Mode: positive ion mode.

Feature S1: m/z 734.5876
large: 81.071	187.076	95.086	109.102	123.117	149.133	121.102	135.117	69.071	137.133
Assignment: C51H76NO2+; most likely C51H72O2 as [M+NH4]+. No structure assigned. Class: Prenol lipids. Estimated probability 0.96. Retention time: 35.8 min.
Peaks: m/z 69.071 C5H9+; m/z 81.071 C6H9+; m/z 95.086 C7H11+; m/z 109.102 C8H13+; m/z 121.102 C9H13+; m/z 123.117 C9H15+; m/z 135.117 C10H15+; m/z 137.133 C10H17+; m/z 149.133 C11H17+; m/z 187.076 C12H11O2+
Chance of each structure for C51H72O2 [M+NH4]+: MK-8, CC(C)=CCCC(C)=CCCC(C)=CCCC(C)=CCCC(C)=CCCC(C)=CCCC(C)=CCCC(C)=CCC1=C(C)C(=O)c2ccccc2C1=O, p=0.29; CC(C)=CCCC(C)=CCCC(C)=CCCC(C)=CCCC(C)=CCCC(C)=CCCC(C)=CCCC(C)=CCC1=CC(=O)c2c(C)cccc2C1=O, p=0.07; CCC(C)=CCCC(C)=CCCC(C)=CCCC(C)=CCCC(C)=CCCC(C)=CCCC(C)=CCCC(C)=CCC1=CC(=O)c2ccccc2C1=O, p=0.05; none of these, p=0.59

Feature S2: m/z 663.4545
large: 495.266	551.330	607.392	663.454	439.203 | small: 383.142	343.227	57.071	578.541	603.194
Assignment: Neutral formula C42H63O4P ([M+H]+); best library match Tris(2,4-di-tert-butylphenyl)phosphate, SMILES CC(C)(C)c1ccc(OP(=O)(Oc2ccc(C(C)(C)C)cc2C(C)(C)C)Oc2ccc(C(C)(C)C)cc2C(C)(C)C)c(C(C)(C)C)c1. No standard was run, so an isomer is possible. Class: Organic acids and derivatives > Organic phosphoric acids and derivatives. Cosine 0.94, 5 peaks. Retention time: 35.8 min.
Peaks: m/z 383.142 C22H24O4P+; m/z 551.330 C34H48O4P+ (C8H16 lost); m/z 607.392 C38H56O4P+ (C4H8 lost); m/z 663.454 C42H64O4P+ (precursor)

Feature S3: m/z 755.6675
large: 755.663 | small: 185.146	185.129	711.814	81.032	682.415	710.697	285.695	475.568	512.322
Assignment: Unknown. Retention time: 35.8 min.

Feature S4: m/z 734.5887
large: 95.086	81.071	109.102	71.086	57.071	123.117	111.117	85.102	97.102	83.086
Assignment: C51H76NO2+; most likely C51H72O2 as [M+NH4]+. No structure assigned. Class: Prenol lipids. Estimated probability 0.93. Retention time: 35.9 min.
Peaks: m/z 57.071 C4H9+; m/z 71.086 C5H11+; m/z 81.071 C6H9+; m/z 83.086 C6H11+; m/z 85.102 C6H13+; m/z 95.086 C7H11+; m/z 97.102 C7H13+; m/z 109.102 C8H13+; m/z 111.117 C8H15+; m/z 123.117 C9H15+
Chance of each structure for C51H72O2 [M+NH4]+: MK-8, CC(C)=CCCC(C)=CCCC(C)=CCCC(C)=CCCC(C)=CCCC(C)=CCCC(C)=CCCC(C)=CCC1=C(C)C(=O)c2ccccc2C1=O, p=0.29; CC(C)=CCCC(C)=CCCC(C)=CCCC(C)=CCCC(C)=CCCC(C)=CCCC(C)=CCCC(C)=CCC1=CC(=O)c2c(C)cccc2C1=O, p=0.07; CCC(C)=CCCC(C)=CCCC(C)=CCCC(C)=CCCC(C)=CCCC(C)=CCCC(C)=CCCC(C)=CCC1=CC(=O)c2ccccc2C1=O, p=0.05; none of these, p=0.59

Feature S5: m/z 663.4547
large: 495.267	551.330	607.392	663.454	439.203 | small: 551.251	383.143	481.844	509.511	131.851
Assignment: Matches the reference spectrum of Tris(2,4-di-tert-butylphenyl)phosphate. Formula C42H63O4P, ion [M+H]+, structure c1(C(C)(C)C)cc(C(C)(C)C)ccc1OP(=O)(Oc1ccc(C(C)(C)C)cc1C(C)(C)C)Oc1ccc(C(C)(C)C)cc1C(C)(C)C. Compound class: Organic acids and derivatives > Organic phosphoric acids and derivatives. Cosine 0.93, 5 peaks. Retention time: 36.0 min.
Peaks: m/z 383.143 C22H24O4P+; m/z 551.330 C34H48O4P+ (C8H16 lost); m/z 607.392 C38H56O4P+ (C4H8 lost); m/z 663.454 C42H64O4P+ (precursor)

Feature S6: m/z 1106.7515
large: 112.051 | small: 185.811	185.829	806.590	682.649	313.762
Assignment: Unknown. Retention time: 36.9 min.

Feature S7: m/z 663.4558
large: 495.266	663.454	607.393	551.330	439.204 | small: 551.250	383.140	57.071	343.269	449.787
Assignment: Tris(2,4-di-tert-butylphenyl)phosphate, C42H63O4P, [M+H]+, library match (level 2). SMILES P(=O)(Oc1ccc(C(C)(C)C)cc1C(C)(C)C)(Oc1ccc(C(C)(C)C)cc1C(C)(C)C)Oc1ccc(C(C)(C)C)cc1C(C)(C)C Isomers are not excluded. Compound class: Organic acids and derivatives / Organic phosphoric acids and derivatives. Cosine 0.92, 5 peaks. Retention time: 37.0 min.
Peaks: m/z 551.330 C34H48O4P+ (C8H16 lost); m/z 607.393 C38H56O4P+ (C4H8 lost); m/z 663.454 C42H64O4P+ (precursor)

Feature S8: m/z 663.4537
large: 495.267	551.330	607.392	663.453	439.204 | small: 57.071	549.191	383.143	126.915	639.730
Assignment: C42H63O4P, seen as [M+H]+. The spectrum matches Tris(2,4-di-tert-butylphenyl)phosphate, CC(C)(C)c1ccc(OP(=O)(Oc2ccc(C(C)(C)C)cc2C(C)(C)C)Oc2ccc(C(C)(C)C)cc2C(C)(C)C)c(C(C)(C)C)c1 (MSI level 2). Belongs to Organic acids and derivatives > Organic phosphoric acids and derivatives. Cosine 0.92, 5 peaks. Retention time: 37.5 min.
Peaks: m/z 383.143 C22H24O4P+; m/z 439.204 C26H32O4P+; m/z 551.330 C34H48O4P+ (C8H16 lost); m/z 607.392 C38H56O4P+ (C4H8 lost); m/z 663.453 C42H64O4P+ (precursor)

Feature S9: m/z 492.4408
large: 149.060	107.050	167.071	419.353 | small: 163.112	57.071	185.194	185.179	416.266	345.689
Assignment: C31H58NO3+; most likely C31H54O3 as [M+NH4]+. No structure assigned. Class: Fatty Acyls. Estimated probability 0.99. Retention time: 37.6 min.
Peaks: m/z 57.071 C4H9+; m/z 107.050 C7H7O+; m/z 149.060 C9H9O2+; m/z 163.112 C11H15O+; m/z 167.071 C9H11O3+; m/z 419.353 C27H47O3+ (C4H11N lost)
Chance of each structure for C31H54O3 [M+NH4]+: octadecyl 3-(3-tert-butyl-4-hydroxyphenyl)propanoate, CCCCCCCCCCCCCCCCCCOC(=O)CCc1ccc(O)c(C(C)(C)C)c1, p=0.62; tetradecyl 3-(3,5-ditert-butyl-4-hydroxyphenyl)propanoate, CCCCCCCCCCCCCCOC(=O)CCc1cc(C(C)(C)C)c(O)c(C(C)(C)C)c1, p=0.04; none of these, p=0.34

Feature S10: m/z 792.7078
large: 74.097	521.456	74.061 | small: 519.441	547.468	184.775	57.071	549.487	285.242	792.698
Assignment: The ion is C49H94NO6+. Class: Glycerolipids. Estimated probability 0.97. Retention time: 37.6 min.
Peaks: m/z 57.071 C4H9+

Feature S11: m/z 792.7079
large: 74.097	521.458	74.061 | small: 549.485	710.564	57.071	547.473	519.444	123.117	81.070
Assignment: The ion is C49H94NO6+. Class: Glycerolipids. Estimated probability 0.97. Retention time: 37.8 min.
Peaks: m/z 57.071 C4H9+; m/z 81.070 C6H9+; m/z 123.117 C9H15+; m/z 519.444 C33H59O4+; m/z 521.458 C33H61O4+

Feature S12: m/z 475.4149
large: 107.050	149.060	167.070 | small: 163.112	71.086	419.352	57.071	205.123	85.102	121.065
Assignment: The ion is C31H55O3+. Class: Fatty Acyls. Estimated probability 1.00. Retention time: 37.8 min.
Peaks: m/z 57.071 C4H9+; m/z 71.086 C5H11+; m/z 85.102 C6H13+; m/z 107.050 C7H7O+; m/z 149.060 C9H9O2+; m/z 163.112 C11H15O+; m/z 167.070 C9H11O3+; m/z 205.123 C13H17O2+

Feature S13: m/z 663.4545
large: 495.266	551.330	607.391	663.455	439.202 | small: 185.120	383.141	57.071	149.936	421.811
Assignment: Neutral formula C42H63O4P ([M+H]+); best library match Tris(2,4-di-tert-butylphenyl)phosphate, SMILES CC(C)(C)c1ccc(OP(=O)(Oc2ccc(C(C)(C)C)cc2C(C)(C)C)Oc2ccc(C(C)(C)C)cc2C(C)(C)C)c(C(C)(C)C)c1. A positional isomer or stereoisomer could give the same spectrum. Belongs to Organic acids and derivatives > Organic phosphoric acids and derivatives. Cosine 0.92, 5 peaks. Retention time: 37.9 min.
Peaks: m/z 551.330 C34H48O4P+ (C8H16 lost); m/z 663.455 C42H64O4P+ (precursor)

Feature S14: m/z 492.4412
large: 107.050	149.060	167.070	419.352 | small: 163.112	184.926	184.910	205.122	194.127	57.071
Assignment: C31H58NO3+; most likely C31H54O3 as [M+NH4]+. No structure assigned. Class: Fatty Acyls. Estimated probability 0.99. Retention time: 37.9 min.
Peaks: m/z 107.050 C7H7O+; m/z 149.060 C9H9O2+; m/z 163.112 C11H15O+; m/z 167.070 C9H11O3+
Chance of each structure for C31H54O3 [M+NH4]+: octadecyl 3-(3-tert-butyl-4-hydroxyphenyl)propanoate, CCCCCCCCCCCCCCCCCCOC(=O)CCc1ccc(O)c(C(C)(C)C)c1, p=0.62; tetradecyl 3-(3,5-ditert-butyl-4-hydroxyphenyl)propanoate, CCCCCCCCCCCCCCOC(=O)CCc1cc(C(C)(C)C)c(O)c(C(C)(C)C)c1, p=0.04; none of these, p=0.34

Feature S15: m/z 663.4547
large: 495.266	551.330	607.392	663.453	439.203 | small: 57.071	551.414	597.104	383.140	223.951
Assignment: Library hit: Tris(2,4-di-tert-butylphenyl)phosphate; C42H63O4P; [M+H]+; CC(C)(C)c1ccc(OP(=O)(Oc2ccc(C(C)(C)C)cc2C(C)(C)C)Oc2ccc(C(C)(C)C)cc2C(C)(C)C)c(C(C)(C)C)c1. No standard was run, so an isomer is possible. (Organic acids and derivatives > Organic phosphoric acids and derivatives). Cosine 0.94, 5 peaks. Retention time: 38.0 min.
Peaks: m/z 551.330 C34H48O4P+ (C8H16 lost); m/z 607.392 C38H56O4P+ (C4H8 lost); m/z 663.453 C42H64O4P+ (precursor)

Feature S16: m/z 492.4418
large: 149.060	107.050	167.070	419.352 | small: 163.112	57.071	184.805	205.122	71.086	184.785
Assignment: C31H58NO3+; most likely C31H54O3 as [M+NH4]+. No structure assigned. Class: Fatty Acyls. Estimated probability 0.99. Retention time: 38.1 min.
Peaks: m/z 57.071 C4H9+; m/z 71.086 C5H11+; m/z 107.050 C7H7O+; m/z 149.060 C9H9O2+; m/z 163.112 C11H15O+; m/z 167.070 C9H11O3+
Chance of each structure for C31H54O3 [M+NH4]+: octadecyl 3-(3-tert-butyl-4-hydroxyphenyl)propanoate, CCCCCCCCCCCCCCCCCCOC(=O)CCc1ccc(O)c(C(C)(C)C)c1, p=0.62; tetradecyl 3-(3,5-ditert-butyl-4-hydroxyphenyl)propanoate, CCCCCCCCCCCCCCOC(=O)CCc1cc(C(C)(C)C)c(O)c(C(C)(C)C)c1, p=0.04; none of these, p=0.34

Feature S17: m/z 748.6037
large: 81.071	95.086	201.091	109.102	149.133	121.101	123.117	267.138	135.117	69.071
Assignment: C52H78NO2+; most likely C52H74O2 as [M+NH4]+. No structure assigned. Class: Prenol lipids. Estimated probability 0.97. Retention time: 38.2 min.
Peaks: m/z 69.071 C5H9+; m/z 81.071 C6H9+; m/z 95.086 C7H11+; m/z 109.102 C8H13+; m/z 121.101 C9H13+; m/z 123.117 C9H15+; m/z 135.117 C10H15+; m/z 149.133 C11H17+; m/z 201.091 C13H13O2+

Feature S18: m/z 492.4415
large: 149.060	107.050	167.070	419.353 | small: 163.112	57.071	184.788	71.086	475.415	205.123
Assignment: C31H58NO3+; most likely C31H54O3 as [M+NH4]+. No structure assigned. Class: Fatty Acyls. Estimated probability 0.99. Retention time: 38.2 min.
Peaks: m/z 57.071 C4H9+; m/z 71.086 C5H11+; m/z 107.050 C7H7O+; m/z 149.060 C9H9O2+; m/z 163.112 C11H15O+; m/z 167.070 C9H11O3+; m/z 205.123 C13H17O2+; m/z 419.353 C27H47O3+ (C4H11N lost)
Chance of each structure for C31H54O3 [M+NH4]+: octadecyl 3-(3-tert-butyl-4-hydroxyphenyl)propanoate, CCCCCCCCCCCCCCCCCCOC(=O)CCc1ccc(O)c(C(C)(C)C)c1, p=0.62; tetradecyl 3-(3,5-ditert-butyl-4-hydroxyphenyl)propanoate, CCCCCCCCCCCCCCOC(=O)CCc1cc(C(C)(C)C)c(O)c(C(C)(C)C)c1, p=0.04; none of these, p=0.34

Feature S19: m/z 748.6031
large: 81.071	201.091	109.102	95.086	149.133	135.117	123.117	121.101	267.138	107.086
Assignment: C52H78NO2+; most likely C52H74O2 as [M+NH4]+. No structure assigned. Class: Prenol lipids. Estimated probability 0.97. Retention time: 38.4 min.
Peaks: m/z 81.071 C6H9+; m/z 95.086 C7H11+; m/z 107.086 C8H11+; m/z 109.102 C8H13+; m/z 121.101 C9H13+; m/z 123.117 C9H15+; m/z 135.117 C10H15+; m/z 149.133 C11H17+; m/z 201.091 C13H13O2+

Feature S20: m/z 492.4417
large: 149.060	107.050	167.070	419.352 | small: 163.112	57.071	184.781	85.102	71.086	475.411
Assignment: C31H58NO3+; most likely C31H54O3 as [M+NH4]+. No structure assigned. Class: Fatty Acyls. Estimated probability 0.99. Retention time: 38.5 min.
Peaks: m/z 57.071 C4H9+; m/z 71.086 C5H11+; m/z 85.102 C6H13+; m/z 107.050 C7H7O+; m/z 149.060 C9H9O2+; m/z 163.112 C11H15O+; m/z 167.070 C9H11O3+
Chance of each structure for C31H54O3 [M+NH4]+: octadecyl 3-(3-tert-butyl-4-hydroxyphenyl)propanoate, CCCCCCCCCCCCCCCCCCOC(=O)CCc1ccc(O)c(C(C)(C)C)c1, p=0.62; tetradecyl 3-(3,5-ditert-butyl-4-hydroxyphenyl)propanoate, CCCCCCCCCCCCCCOC(=O)CCc1cc(C(C)(C)C)c(O)c(C(C)(C)C)c1, p=0.04; none of these, p=0.34

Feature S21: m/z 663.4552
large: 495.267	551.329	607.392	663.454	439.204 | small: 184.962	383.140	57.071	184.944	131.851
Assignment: Level 2: Tris(2,4-di-tert-butylphenyl)phosphate | C42H63O4P | [M+H]+ | CC(C)(C)c1ccc(OP(=O)(Oc2ccc(C(C)(C)C)cc2C(C)(C)C)Oc2ccc(C(C)(C)C)cc2C(C)(C)C)c(C(C)(C)C)c1. Belongs to Organic phosphoric acids and derivatives. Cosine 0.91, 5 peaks. Retention time: 38.6 min.
Peaks: m/z 495.267 C30H40O4P+ (C12H24 lost); m/z 663.454 C42H64O4P+ (precursor)

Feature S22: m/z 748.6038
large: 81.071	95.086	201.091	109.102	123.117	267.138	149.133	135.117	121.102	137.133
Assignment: C52H78NO2+; most likely C52H74O2 as [M+NH4]+. No structure assigned. Class: Prenol lipids. Estimated probability 0.97. Retention time: 38.6 min.
Peaks: m/z 81.071 C6H9+; m/z 95.086 C7H11+; m/z 109.102 C8H13+; m/z 121.102 C9H13+; m/z 123.117 C9H15+; m/z 135.117 C10H15+; m/z 137.133 C10H17+; m/z 149.133 C11H17+; m/z 201.091 C13H13O2+; m/z 267.138 C18H19O2+

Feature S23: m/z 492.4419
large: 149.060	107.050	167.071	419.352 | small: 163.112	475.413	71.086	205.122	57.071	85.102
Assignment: C31H58NO3+; most likely C31H54O3 as [M+NH4]+. No structure assigned. Class: Fatty Acyls. Estimated probability 0.99. Retention time: 38.6 min.
Peaks: m/z 57.071 C4H9+; m/z 71.086 C5H11+; m/z 107.050 C7H7O+; m/z 149.060 C9H9O2+; m/z 163.112 C11H15O+; m/z 167.071 C9H11O3+
Chance of each structure for C31H54O3 [M+NH4]+: octadecyl 3-(3-tert-butyl-4-hydroxyphenyl)propanoate, CCCCCCCCCCCCCCCCCCOC(=O)CCc1ccc(O)c(C(C)(C)C)c1, p=0.62; tetradecyl 3-(3,5-ditert-butyl-4-hydroxyphenyl)propanoate, CCCCCCCCCCCCCCOC(=O)CCc1cc(C(C)(C)C)c(O)c(C(C)(C)C)c1, p=0.04; none of these, p=0.34

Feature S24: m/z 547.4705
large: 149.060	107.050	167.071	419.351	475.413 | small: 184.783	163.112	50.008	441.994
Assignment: The ion is C35H63O4+. Class: Fatty Acyls. Estimated probability 0.99. Retention time: 38.7 min.
Peaks: m/z 107.050 C7H7O+; m/z 149.060 C9H9O2+; m/z 163.112 C11H15O+; m/z 167.071 C9H11O3+

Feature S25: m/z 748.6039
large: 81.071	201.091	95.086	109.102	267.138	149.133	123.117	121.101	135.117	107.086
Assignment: C52H78NO2+; most likely C52H74O2 as [M+NH4]+. No structure assigned. Class: Prenol lipids. Estimated probability 0.97. Retention time: 38.7 min.
Peaks: m/z 81.071 C6H9+; m/z 95.086 C7H11+; m/z 107.086 C8H11+; m/z 109.102 C8H13+; m/z 121.101 C9H13+; m/z 123.117 C9H15+; m/z 135.117 C10H15+; m/z 149.133 C11H17+; m/z 201.091 C13H13O2+

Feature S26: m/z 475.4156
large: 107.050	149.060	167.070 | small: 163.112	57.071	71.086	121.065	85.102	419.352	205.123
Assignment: The ion is C31H55O3+. Class: Fatty Acyls. Possibly formed in the source. Estimated probability 1.00. Retention time: 38.7 min.
Peaks: m/z 57.071 C4H9+; m/z 71.086 C5H11+; m/z 107.050 C7H7O+; m/z 149.060 C9H9O2+; m/z 163.112 C11H15O+; m/z 167.070 C9H11O3+

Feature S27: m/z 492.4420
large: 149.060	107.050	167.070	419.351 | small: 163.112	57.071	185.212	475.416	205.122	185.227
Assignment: C31H58NO3+; most likely C31H54O3 as [M+NH4]+. No structure assigned. Class: Fatty Acyls. Estimated probability 0.99. Retention time: 38.7 min.
Peaks: m/z 57.071 C4H9+; m/z 107.050 C7H7O+; m/z 149.060 C9H9O2+; m/z 163.112 C11H15O+; m/z 167.070 C9H11O3+; m/z 185.227 C13H29+; m/z 475.416 C31H55O3+ (NH3 lost)
Chance of each structure for C31H54O3 [M+NH4]+: octadecyl 3-(3-tert-butyl-4-hydroxyphenyl)propanoate, CCCCCCCCCCCCCCCCCCOC(=O)CCc1ccc(O)c(C(C)(C)C)c1, p=0.62; tetradecyl 3-(3,5-ditert-butyl-4-hydroxyphenyl)propanoate, CCCCCCCCCCCCCCOC(=O)CCc1cc(C(C)(C)C)c(O)c(C(C)(C)C)c1, p=0.04; none of these, p=0.34

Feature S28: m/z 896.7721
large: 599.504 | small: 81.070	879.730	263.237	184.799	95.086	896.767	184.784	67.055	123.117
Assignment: Level 3: TG 54:6 | C57H98O6 | [M+NH4]+. Only the total of carbons and double bonds is known. Retention time: 38.7 min.
Peaks: m/z 67.055 C5H7+; m/z 81.070 C6H9+; m/z 95.086 C7H11+; m/z 123.117 C9H15+; m/z 896.767 C57H102NO6+ (precursor)

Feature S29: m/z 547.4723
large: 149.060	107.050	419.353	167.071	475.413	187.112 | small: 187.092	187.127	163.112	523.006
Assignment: The ion is C35H63O4+. Class: Fatty Acyls. Estimated probability 0.99. Retention time: 38.8 min.
Peaks: m/z 107.050 C7H7O+; m/z 149.060 C9H9O2+; m/z 163.112 C11H15O+; m/z 167.071 C9H11O3+; m/z 187.112 C13H15O+; m/z 419.353 C27H47O3+ (C8H16O lost)

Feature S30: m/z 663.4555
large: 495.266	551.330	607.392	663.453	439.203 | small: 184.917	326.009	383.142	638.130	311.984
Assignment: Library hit: Tris(2,4-di-tert-butylphenyl)phosphate; C42H63O4P; [M+H]+; CC(C)(C)c1ccc(OP(=O)(Oc2ccc(C(C)(C)C)cc2C(C)(C)C)Oc2ccc(C(C)(C)C)cc2C(C)(C)C)c(C(C)(C)C)c1. Compound class: Organic acids and derivatives > Organic phosphoric acids and derivatives. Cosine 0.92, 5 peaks. Retention time: 38.8 min.
Peaks: m/z 383.142 C22H24O4P+; m/z 551.330 C34H48O4P+ (C8H16 lost); m/z 663.453 C42H64O4P+ (precursor)

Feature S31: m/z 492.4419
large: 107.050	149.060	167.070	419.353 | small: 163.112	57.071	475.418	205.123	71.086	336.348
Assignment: C31H58NO3+; most likely C31H54O3 as [M+NH4]+. No structure assigned. Class: Fatty Acyls. Estimated probability 0.99. Retention time: 38.9 min.
Peaks: m/z 57.071 C4H9+; m/z 71.086 C5H11+; m/z 107.050 C7H7O+; m/z 149.060 C9H9O2+; m/z 163.112 C11H15O+; m/z 167.070 C9H11O3+; m/z 205.123 C13H17O2+; m/z 419.353 C27H47O3+ (C4H11N lost); m/z 475.418 C31H55O3+ (NH3 lost)
Chance of each structure for C31H54O3 [M+NH4]+: octadecyl 3-(3-tert-butyl-4-hydroxyphenyl)propanoate, CCCCCCCCCCCCCCCCCCOC(=O)CCc1ccc(O)c(C(C)(C)C)c1, p=0.62; tetradecyl 3-(3,5-ditert-butyl-4-hydroxyphenyl)propanoate, CCCCCCCCCCCCCCOC(=O)CCc1cc(C(C)(C)C)c(O)c(C(C)(C)C)c1, p=0.04; none of these, p=0.34

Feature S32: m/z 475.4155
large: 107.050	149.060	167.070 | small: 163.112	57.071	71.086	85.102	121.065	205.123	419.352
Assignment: The ion is C31H55O3+. Class: Fatty Acyls. Possibly formed in the source. Estimated probability 1.00. Retention time: 38.9 min.
Peaks: m/z 57.071 C4H9+; m/z 71.086 C5H11+; m/z 107.050 C7H7O+; m/z 149.060 C9H9O2+; m/z 163.112 C11H15O+; m/z 167.070 C9H11O3+

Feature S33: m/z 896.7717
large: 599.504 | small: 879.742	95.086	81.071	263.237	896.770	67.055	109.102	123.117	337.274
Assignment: [M+NH4]+ of TG 54:6, C57H98O6 (rule-based lipid annotation). Retention time: 38.9 min.
Peaks: m/z 67.055 C5H7+; m/z 81.071 C6H9+; m/z 95.086 C7H11+; m/z 109.102 C8H13+; m/z 123.117 C9H15+; m/z 896.770 C57H102NO6+ (precursor)

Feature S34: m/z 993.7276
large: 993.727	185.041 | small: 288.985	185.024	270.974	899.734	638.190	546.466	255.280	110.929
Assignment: No annotation. Retention time: 38.9 min.

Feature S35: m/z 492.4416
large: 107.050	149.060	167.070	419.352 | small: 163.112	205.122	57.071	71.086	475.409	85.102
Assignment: C31H58NO3+; most likely C31H54O3 as [M+NH4]+. No structure assigned. Class: Fatty Acyls. Estimated probability 0.99. Retention time: 39.0 min.
Peaks: m/z 57.071 C4H9+; m/z 71.086 C5H11+; m/z 107.050 C7H7O+; m/z 149.060 C9H9O2+; m/z 163.112 C11H15O+; m/z 167.070 C9H11O3+; m/z 205.122 C13H17O2+
Chance of each structure for C31H54O3 [M+NH4]+: octadecyl 3-(3-tert-butyl-4-hydroxyphenyl)propanoate, CCCCCCCCCCCCCCCCCCOC(=O)CCc1ccc(O)c(C(C)(C)C)c1, p=0.62; tetradecyl 3-(3,5-ditert-butyl-4-hydroxyphenyl)propanoate, CCCCCCCCCCCCCCOC(=O)CCc1cc(C(C)(C)C)c(O)c(C(C)(C)C)c1, p=0.04; none of these, p=0.34

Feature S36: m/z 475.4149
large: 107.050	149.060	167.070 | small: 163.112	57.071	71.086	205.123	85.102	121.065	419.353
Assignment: The ion is C31H55O3+. Class: Fatty Acyls. Possibly formed in the source. Estimated probability 1.00. Retention time: 39.0 min.
Peaks: m/z 57.071 C4H9+; m/z 71.086 C5H11+; m/z 107.050 C7H7O+; m/z 149.060 C9H9O2+; m/z 163.112 C11H15O+; m/z 167.070 C9H11O3+; m/z 205.123 C13H17O2+

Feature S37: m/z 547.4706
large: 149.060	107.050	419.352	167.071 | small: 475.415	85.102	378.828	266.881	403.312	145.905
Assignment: The ion is C35H63O4+. Class: Fatty Acyls. Estimated probability 0.99. Retention time: 39.0 min.
Peaks: m/z 85.102 C6H13+; m/z 107.050 C7H7O+; m/z 149.060 C9H9O2+; m/z 167.071 C9H11O3+

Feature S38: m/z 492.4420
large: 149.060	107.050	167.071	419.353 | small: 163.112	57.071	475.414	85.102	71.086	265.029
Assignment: C31H58NO3+; most likely C31H54O3 as [M+NH4]+. No structure assigned. Class: Fatty Acyls. Estimated probability 0.99. Retention time: 39.1 min.
Peaks: m/z 57.071 C4H9+; m/z 71.086 C5H11+; m/z 85.102 C6H13+; m/z 107.050 C7H7O+; m/z 149.060 C9H9O2+; m/z 163.112 C11H15O+; m/z 167.071 C9H11O3+; m/z 419.353 C27H47O3+ (C4H11N lost)
Chance of each structure for C31H54O3 [M+NH4]+: octadecyl 3-(3-tert-butyl-4-hydroxyphenyl)propanoate, CCCCCCCCCCCCCCCCCCOC(=O)CCc1ccc(O)c(C(C)(C)C)c1, p=0.62; tetradecyl 3-(3,5-ditert-butyl-4-hydroxyphenyl)propanoate, CCCCCCCCCCCCCCOC(=O)CCc1cc(C(C)(C)C)c(O)c(C(C)(C)C)c1, p=0.04; none of these, p=0.34

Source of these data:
Source: Halapricum desulfurican
Instrument: Q Exactive
Sample: strain: HSR12-1; material: archaeal cells, intact polar lipids
Project: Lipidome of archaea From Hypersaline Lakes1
